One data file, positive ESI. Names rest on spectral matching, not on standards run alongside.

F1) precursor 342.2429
163.1120 100 C11H15O+
The ion is C22H32NO2+. (p = 0.91). Observed at 3.4 min.

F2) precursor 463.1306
91.0577 15 C4H11S+
149.0450 4
167.0558 18
223.0642 61
225.0430 49
227.0222 11
268.9775 3
281.0517 11 C16H7F2N2O+
283.0302 11
285.0093 11
297.0821 7
299.0614 100
355.0704 16
359.0290 3 C17H9F2N2O3S+
447.3484 3
C23H25F3N2O5S, [M+H-2H2O]+, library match (level 2). SMILES CC1CN(c2ccc(OC(F)(F)F)cc2)CC(C)N1S(=O)(=O)c1cccc2c1CC(C(=O)O)C2. Observed at 6.2 min.

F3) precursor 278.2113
116.1071 77 C6H14NO+
123.1169 2
163.1120 100 C11H15O+
172.1333 7 C9H18NO2+
278.2104 15 precursor
The ion is C17H28NO2+. (p = 0.99). Observed at 3.2 min.

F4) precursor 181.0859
93.0698 8 C7H9+ (loss of C3H4O3)
107.0860 7 C8H11+ (loss of C2H2O3)
109.1013 5 C8H13+ (loss of C2O3)
111.0440 5 C6H7O2+ (loss of C4H6O)
111.0805 100 C7H11O+ (loss of C3H2O2)
111.9684 9
121.1009 5
123.0802 4
125.0708 3
125.0965 7 C8H13O+ (loss of C2O2)
127.0867 4
129.9792 6
135.0804 6 C9H11O+ (loss of CH2O2)
138.0786 4
138.1277 5
139.0863 3
153.0911 35 C9H13O2+ (loss of CO)
153.1390 4
157.9741 3
181.0855 4 precursor
The ion is C10H13O3+. (p = 1.00). Observed at 3.1 min.

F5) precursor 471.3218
84.0808 14 C5H10N+
86.0964 11 C5H12N+
129.1019 2
130.0863 35 C6H12NO2+
147.1129 100 C6H15N2O2+
163.1118 78 C11H15O+
309.2173 56 C17H29N2O3+
Ion C28H43N2O4+, likely [M+H]+ of C28H42N2O4; structure open. (p = 0.98). Observed at 3.3 min.

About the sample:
Source: Homo sapiens
Mass spectrometer: Q Exactive
Study design: Extracts of about 1000 human tooth powders were profiled by LC-MS/MS. Most teeth were sorted by colour scale, and some were stained with coffee, tea, wine or tobacco extract and compared with stain controls.
Sample: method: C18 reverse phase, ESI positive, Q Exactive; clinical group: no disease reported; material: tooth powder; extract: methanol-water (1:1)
Title: phase2 1000 teeth
Keywords: Teeth, Stains
Repository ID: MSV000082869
